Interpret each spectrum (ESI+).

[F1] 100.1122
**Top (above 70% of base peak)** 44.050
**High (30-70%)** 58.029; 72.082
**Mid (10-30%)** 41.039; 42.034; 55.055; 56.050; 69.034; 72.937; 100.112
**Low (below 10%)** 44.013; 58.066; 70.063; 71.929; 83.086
Likely formula C6H13N ([M+H]+, ion C6H14N+).
Chance of each structure for C6H13N [M+H]+: CC1CCCCN1 0.13; Cyclohexylamine, NC1CCCCC1 0.06; 2,5-dimethylpyrrolidine, CC1CCC(C)N1 0.03; none of these 0.78
Annotated peaks: 41.039: C3H5+ loss of C3H9N; 42.034: C2H4N+ loss of C4H10; 44.050: C2H6N+ loss of C4H8; 55.055: C4H7+ loss of C2H7N; 56.050: C3H6N+ loss of C3H8; 72.082: C4H10N+ loss of C2H4; 83.086: C6H11+ loss of NH3; 100.112: C6H14N+ (precursor)

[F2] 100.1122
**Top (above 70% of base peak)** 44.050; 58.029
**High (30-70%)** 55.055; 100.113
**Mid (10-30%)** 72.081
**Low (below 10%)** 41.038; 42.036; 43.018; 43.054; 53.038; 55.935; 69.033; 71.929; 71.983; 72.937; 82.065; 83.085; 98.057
Likely formula C6H13N ([M+H]+, ion C6H14N+).
Chance of each structure for C6H13N [M+H]+: CC1CCCCN1 0.13; Cyclohexylamine, NC1CCCCC1 0.06; 2,5-dimethylpyrrolidine, CC1CCC(C)N1 0.03; none of these 0.78
Annotated peaks: 43.054: C3H7+ loss of C3H7N; 44.050: C2H6N+ loss of C4H8; 53.038: C4H5+ loss of C2H9N; 55.055: C4H7+ loss of C2H7N; 72.081: C4H10N+ loss of C2H4; 83.085: C6H11+ loss of NH3; 100.113: C6H14N+ (precursor)

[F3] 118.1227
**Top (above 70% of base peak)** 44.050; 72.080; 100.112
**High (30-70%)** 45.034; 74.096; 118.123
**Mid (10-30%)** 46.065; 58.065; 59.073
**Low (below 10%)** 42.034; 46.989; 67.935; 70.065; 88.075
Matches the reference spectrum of N,N-Diethylethanolamine. Formula C6H15NO, ion [M+H]+, structure CCN(CC)CCO. Belongs to Organic nitrogen compounds / Organonitrogen compounds. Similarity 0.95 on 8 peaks.
Annotated peaks: 44.050: C2H6N+ loss of C4H10O; 45.034: C2H5O+ loss of C4H11N; 46.065: C2H8N+ loss of C4H8O; 58.065: C3H8N+ loss of C3H8O; 70.065: C4H8N+ loss of C2H8O; 72.080: C4H10N+ loss of C2H6O; 74.096: C4H12N+ loss of C2H4O; 100.112: C6H14N+ loss of H2O; 118.123: C6H16NO+ (precursor)

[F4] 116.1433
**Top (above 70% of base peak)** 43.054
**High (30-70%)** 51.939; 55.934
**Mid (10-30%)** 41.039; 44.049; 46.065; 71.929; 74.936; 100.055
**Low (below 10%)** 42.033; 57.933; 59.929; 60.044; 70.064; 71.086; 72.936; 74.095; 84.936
Likely formula C7H17N ([M+H]+, ion C7H18N+).
Chance of each structure for C7H17N [M+H]+: N,N-dimethylpentan-1-amine, CCCCCN(C)C 0.10; none of these 0.90
Annotated peaks: 41.039: C3H5+ loss of C4H13N; 43.054: C3H7+ loss of C4H11N; 44.049: C2H6N+ loss of C5H12; 46.065: C2H8N+ loss of C5H10; 71.086: C5H11+ loss of C2H7N

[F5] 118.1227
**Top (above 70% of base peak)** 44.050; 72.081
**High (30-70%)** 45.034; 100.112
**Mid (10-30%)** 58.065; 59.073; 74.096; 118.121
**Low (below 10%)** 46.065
[M+H]+ of N,N-Diethylethanolamine (C6H15NO); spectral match. CCN(CC)CCO. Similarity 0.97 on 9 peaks.
Annotated peaks: 44.050: C2H6N+ loss of C4H10O; 45.034: C2H5O+ loss of C4H11N; 46.065: C2H8N+ loss of C4H8O; 58.065: C3H8N+ loss of C3H8O; 72.081: C4H10N+ loss of C2H6O; 74.096: C4H12N+ loss of C2H4O; 100.112: C6H14N+ loss of H2O; 118.121: C6H16NO+ (precursor)

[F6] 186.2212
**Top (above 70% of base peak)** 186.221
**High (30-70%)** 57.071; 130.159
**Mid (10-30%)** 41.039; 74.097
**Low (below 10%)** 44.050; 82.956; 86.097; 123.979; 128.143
[M+H]+, C12H27N, CCCCN(CCCC)CCCC, Tributylamine [level 2]. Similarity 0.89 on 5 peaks.
Annotated peaks: 57.071: C4H9+ (*CCCC); 74.097: C4H12N+; 86.097: C5H12N+; 128.143: C8H18N+ (*N(CCCC)CCCC); 130.159: C8H20N+ (*N(CCCC)CCCC); 186.221: C12H28N+ (precursor)

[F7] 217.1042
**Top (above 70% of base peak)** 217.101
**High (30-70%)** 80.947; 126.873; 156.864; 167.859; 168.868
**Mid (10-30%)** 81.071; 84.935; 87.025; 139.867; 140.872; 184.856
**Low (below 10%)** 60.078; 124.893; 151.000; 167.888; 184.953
Unassigned.

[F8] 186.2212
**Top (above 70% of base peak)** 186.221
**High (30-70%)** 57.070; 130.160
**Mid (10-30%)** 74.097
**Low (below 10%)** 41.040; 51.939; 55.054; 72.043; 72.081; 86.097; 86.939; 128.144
The ion is C12H28N+. Class: Organonitrogen compounds.
Annotated peaks: 57.070: C4H9+; 72.081: C4H10N+; 74.097: C4H12N+; 128.144: C8H18N+ loss of C4H10; 130.160: C8H20N+ loss of C4H8; 186.221: C12H28N+ (precursor)

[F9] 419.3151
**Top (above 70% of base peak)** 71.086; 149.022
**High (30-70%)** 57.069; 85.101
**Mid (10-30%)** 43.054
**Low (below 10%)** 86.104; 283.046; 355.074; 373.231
[M+H]+ of Bis(3,5,5-trimethylhexyl) phthalate (C26H42O4); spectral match. CC(CCOC(=O)c1ccccc1C(=O)OCCC(C)CC(C)(C)C)CC(C)(C)C A positional isomer or stereoisomer could give the same spectrum. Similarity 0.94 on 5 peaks.
Annotated peaks: 43.054: C3H7+; 57.069: C4H9+; 71.086: C5H11+; 85.101: C6H13+

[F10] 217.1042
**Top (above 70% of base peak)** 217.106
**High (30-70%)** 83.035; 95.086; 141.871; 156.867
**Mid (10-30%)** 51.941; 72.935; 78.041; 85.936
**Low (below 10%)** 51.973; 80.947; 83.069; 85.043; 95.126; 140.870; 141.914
No confident match or formula.

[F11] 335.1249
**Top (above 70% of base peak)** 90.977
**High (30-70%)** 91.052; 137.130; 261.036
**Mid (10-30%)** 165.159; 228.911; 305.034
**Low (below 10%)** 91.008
No confident match or formula.

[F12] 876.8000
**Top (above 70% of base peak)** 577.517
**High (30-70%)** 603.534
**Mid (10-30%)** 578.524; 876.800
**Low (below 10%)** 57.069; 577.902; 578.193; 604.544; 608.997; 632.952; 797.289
[M+NH4]+ of TG 52:2, C55H102O6 (rule-based lipid annotation).
Annotated peaks: 577.517: C37H69O4+; 603.534: C39H71O4+; 876.800: C55H106NO6+ (precursor)

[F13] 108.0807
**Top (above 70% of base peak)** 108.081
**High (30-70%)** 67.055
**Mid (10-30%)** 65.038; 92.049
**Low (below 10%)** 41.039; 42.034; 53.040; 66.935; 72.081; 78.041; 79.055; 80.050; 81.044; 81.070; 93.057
Putatively 2,6-Dimethylpyridine (C7H9N, [M+H]+): Cc1cccc(C)n1 Ambiguous: 3,5-Dimethylpyridine (Cc1cncc(C)c1) fits too. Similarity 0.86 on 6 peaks.
Annotated peaks: 65.038: C5H5+ loss of C2H5N; 67.055: C5H7+ loss of C2H3N; 79.055: C6H7+ loss of CH3N; 80.050: C5H6N+ loss of C2H4; 92.049: C6H6N+ loss of CH4; 93.057: C6H7N+•; 108.081: C7H10N+ (precursor)

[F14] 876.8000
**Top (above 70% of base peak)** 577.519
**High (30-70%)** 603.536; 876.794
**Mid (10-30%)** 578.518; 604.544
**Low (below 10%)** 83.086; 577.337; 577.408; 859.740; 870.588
Lipid: TG 52:2 (C55H102O6, [M+NH4]+).
Annotated peaks: 577.519: C37H69O4+; 603.536: C39H71O4+; 604.544: C39H72O4+•; 876.794: C55H106NO6+ (precursor)

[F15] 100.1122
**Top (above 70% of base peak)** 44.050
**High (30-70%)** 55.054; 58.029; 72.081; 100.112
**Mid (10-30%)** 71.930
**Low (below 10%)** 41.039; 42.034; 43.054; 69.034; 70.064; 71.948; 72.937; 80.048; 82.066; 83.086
Likely formula C6H13N ([M+H]+, ion C6H14N+).
Chance of each structure for C6H13N [M+H]+: CC1CCCCN1 0.13; Cyclohexylamine, NC1CCCCC1 0.06; 2,5-dimethylpyrrolidine, CC1CCC(C)N1 0.03; none of these 0.78
Annotated peaks: 41.039: C3H5+ loss of C3H9N; 42.034: C2H4N+ loss of C4H10; 43.054: C3H7+ loss of C3H7N; 44.050: C2H6N+ loss of C4H8; 55.054: C4H7+ loss of C2H7N; 72.081: C4H10N+ loss of C2H4; 83.086: C6H11+ loss of NH3; 100.112: C6H14N+ (precursor)

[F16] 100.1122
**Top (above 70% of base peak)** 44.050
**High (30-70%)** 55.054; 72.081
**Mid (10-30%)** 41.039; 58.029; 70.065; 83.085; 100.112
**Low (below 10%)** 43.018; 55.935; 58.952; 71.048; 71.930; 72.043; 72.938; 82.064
Likely formula C6H13N ([M+H]+, ion C6H14N+).
Chance of each structure for C6H13N [M+H]+: CC1CCCCN1 0.13; Cyclohexylamine, NC1CCCCC1 0.06; 2,5-dimethylpyrrolidine, CC1CCC(C)N1 0.03; none of these 0.78
Annotated peaks: 41.039: C3H5+ loss of C3H9N; 44.050: C2H6N+ loss of C4H8; 55.054: C4H7+ loss of C2H7N; 70.065: C4H8N+ loss of C2H6; 72.081: C4H10N+ loss of C2H4; 83.085: C6H11+ loss of NH3; 100.112: C6H14N+ (precursor)

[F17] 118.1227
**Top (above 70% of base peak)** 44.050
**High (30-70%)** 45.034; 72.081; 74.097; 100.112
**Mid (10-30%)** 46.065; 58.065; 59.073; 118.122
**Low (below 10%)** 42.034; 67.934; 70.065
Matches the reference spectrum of N,N-Diethylethanolamine. Formula C6H15NO, ion [M+H]+, structure CCN(CC)CCO. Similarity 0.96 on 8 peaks.
Annotated peaks: 44.050: C2H6N+ loss of C4H10O; 45.034: C2H5O+ loss of C4H11N; 46.065: C2H8N+ loss of C4H8O; 58.065: C3H8N+ loss of C3H8O; 70.065: C4H8N+ loss of C2H8O; 72.081: C4H10N+ loss of C2H6O; 74.097: C4H12N+ loss of C2H4O; 100.112: C6H14N+ loss of H2O; 118.122: C6H16NO+ (precursor)

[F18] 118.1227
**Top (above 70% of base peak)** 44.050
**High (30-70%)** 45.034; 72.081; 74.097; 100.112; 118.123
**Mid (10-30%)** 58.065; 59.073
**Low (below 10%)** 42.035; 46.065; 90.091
[M+H]+, C6H15NO, C(O)CN(CC)CC, N,N-Diethylethanolamine [level 2]. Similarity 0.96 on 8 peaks.
Annotated peaks: 44.050: C2H6N+ loss of C4H10O; 45.034: C2H5O+ loss of C4H11N; 46.065: C2H8N+ loss of C4H8O; 58.065: C3H8N+ loss of C3H8O; 72.081: C4H10N+ loss of C2H6O; 74.097: C4H12N+ loss of C2H4O; 100.112: C6H14N+ loss of H2O; 118.123: C6H16NO+ (precursor)

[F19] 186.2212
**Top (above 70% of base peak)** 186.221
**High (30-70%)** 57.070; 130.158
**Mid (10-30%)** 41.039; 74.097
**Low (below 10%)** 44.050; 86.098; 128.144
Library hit: Tributylamine; C12H27N; [M+H]+; CCCCN(CCCC)CCCC. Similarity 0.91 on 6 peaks.
Annotated peaks: 57.070: C4H9+ (*CCCC); 74.097: C4H12N+; 128.144: C8H18N+ (*N(CCCC)CCCC); 130.158: C8H20N+ (*N(CCCC)CCCC); 186.221: C12H28N+ (precursor)

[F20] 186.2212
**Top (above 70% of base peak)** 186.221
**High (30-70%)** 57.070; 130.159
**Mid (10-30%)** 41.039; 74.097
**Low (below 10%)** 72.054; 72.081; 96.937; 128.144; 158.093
C12H27N, seen as [M+H]+. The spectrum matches Tributylamine, CCCCN(CCCC)CCCC (MSI level 2). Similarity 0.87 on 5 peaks.
Annotated peaks: 57.070: C4H9+ (*CCCC); 72.081: C4H10N+; 74.097: C4H12N+; 128.144: C8H18N+ (*N(CCCC)CCCC); 130.159: C8H20N+ (*N(CCCC)CCCC); 186.221: C12H28N+ (precursor)

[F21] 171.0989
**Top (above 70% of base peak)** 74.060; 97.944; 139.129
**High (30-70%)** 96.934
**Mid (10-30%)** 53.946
No annotation.

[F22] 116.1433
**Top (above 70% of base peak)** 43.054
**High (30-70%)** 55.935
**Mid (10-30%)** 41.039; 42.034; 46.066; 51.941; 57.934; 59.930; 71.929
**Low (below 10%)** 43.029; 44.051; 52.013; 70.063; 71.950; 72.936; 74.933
Likely formula C7H17N ([M+H]+, ion C7H18N+). Class: Organonitrogen compounds.
Chance of each structure for C7H17N [M+H]+: N,N-dimethylpentan-1-amine, CCCCCN(C)C 0.10; none of these 0.90
Annotated peaks: 41.039: C3H5+ loss of C4H13N; 43.054: C3H7+ loss of C4H11N; 46.066: C2H8N+ loss of C5H10

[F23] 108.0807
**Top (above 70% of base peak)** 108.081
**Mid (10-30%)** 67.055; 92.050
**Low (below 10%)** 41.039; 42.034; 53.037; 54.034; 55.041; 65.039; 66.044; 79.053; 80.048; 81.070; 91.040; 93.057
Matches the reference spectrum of 2,6-Dimethylpyridine. Formula C7H9N, ion [M+H]+, structure Cc1cccc(C)n1. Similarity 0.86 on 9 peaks.
Annotated peaks: 41.039: C3H5+ loss of C4H5N; 42.034: C2H4N+ loss of C5H6; 65.039: C5H5+ loss of C2H5N; 67.055: C5H7+ loss of C2H3N; 79.053: C6H7+ loss of CH3N; 92.050: C6H6N+ loss of CH4; 93.057: C6H7N+•; 108.081: C7H10N+ (precursor)

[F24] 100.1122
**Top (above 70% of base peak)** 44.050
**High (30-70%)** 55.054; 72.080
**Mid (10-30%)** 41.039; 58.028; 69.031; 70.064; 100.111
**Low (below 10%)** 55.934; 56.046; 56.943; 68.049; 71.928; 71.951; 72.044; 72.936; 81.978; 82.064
Likely formula C6H13N ([M+H]+, ion C6H14N+).
Chance of each structure for C6H13N [M+H]+: CC1CCCCN1 0.13; Cyclohexylamine, NC1CCCCC1 0.06; 2,5-dimethylpyrrolidine, CC1CCC(C)N1 0.03; none of these 0.78
Annotated peaks: 41.039: C3H5+ loss of C3H9N; 44.050: C2H6N+ loss of C4H8; 55.054: C4H7+ loss of C2H7N; 70.064: C4H8N+ loss of C2H6; 72.080: C4H10N+ loss of C2H4; 100.111: C6H14N+ (precursor)

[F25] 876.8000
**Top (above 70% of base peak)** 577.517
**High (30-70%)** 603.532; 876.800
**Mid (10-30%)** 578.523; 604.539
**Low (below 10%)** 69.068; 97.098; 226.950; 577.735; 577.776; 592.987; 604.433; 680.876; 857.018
Lipid: TG 52:2 (C55H102O6, [M+NH4]+).
Annotated peaks: 577.517: C37H69O4+; 603.532: C39H71O4+; 604.539: C39H72O4+•; 876.800: C55H106NO6+ (precursor)

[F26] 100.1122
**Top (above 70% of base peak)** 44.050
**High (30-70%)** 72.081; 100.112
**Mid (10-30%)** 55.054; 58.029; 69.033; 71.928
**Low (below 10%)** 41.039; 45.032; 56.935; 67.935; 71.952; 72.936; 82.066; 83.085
Likely formula C6H13N ([M+H]+, ion C6H14N+).
Chance of each structure for C6H13N [M+H]+: CC1CCCCN1 0.13; Cyclohexylamine, NC1CCCCC1 0.06; 2,5-dimethylpyrrolidine, CC1CCC(C)N1 0.03; none of these 0.78
Annotated peaks: 44.050: C2H6N+ loss of C4H8; 55.054: C4H7+ loss of C2H7N; 72.081: C4H10N+ loss of C2H4; 100.112: C6H14N+ (precursor)

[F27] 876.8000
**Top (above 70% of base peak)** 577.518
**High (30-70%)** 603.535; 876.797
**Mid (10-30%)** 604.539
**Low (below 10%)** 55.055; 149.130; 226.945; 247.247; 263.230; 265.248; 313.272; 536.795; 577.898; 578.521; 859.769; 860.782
triacylglycerol; TG 52:2; C55H102O6; [M+NH4]+.
Annotated peaks: 577.518: C37H69O4+; 603.535: C39H71O4+; 859.769: C55H103O6+ loss of NH3; 876.797: C55H106NO6+ (precursor)

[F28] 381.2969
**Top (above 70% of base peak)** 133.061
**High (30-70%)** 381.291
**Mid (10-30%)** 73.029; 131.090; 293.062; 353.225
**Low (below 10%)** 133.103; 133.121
No confident match or formula.

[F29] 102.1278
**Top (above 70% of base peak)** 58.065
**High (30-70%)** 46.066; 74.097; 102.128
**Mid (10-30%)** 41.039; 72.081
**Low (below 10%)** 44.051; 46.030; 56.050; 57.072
The ion is C6H16N+. Class: Organonitrogen compounds.
Annotated peaks: 41.039: C3H5+ loss of C3H11N; 46.066: C2H8N+ loss of C4H8; 58.065: C3H8N+ loss of C3H8; 72.081: C4H10N+ loss of C2H6; 74.097: C4H12N+ loss of C2H4; 102.128: C6H16N+ (precursor)

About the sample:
Organism or sample type: Homo sapiens
Instrument: 6545 Q-TOF LC/MS
Title: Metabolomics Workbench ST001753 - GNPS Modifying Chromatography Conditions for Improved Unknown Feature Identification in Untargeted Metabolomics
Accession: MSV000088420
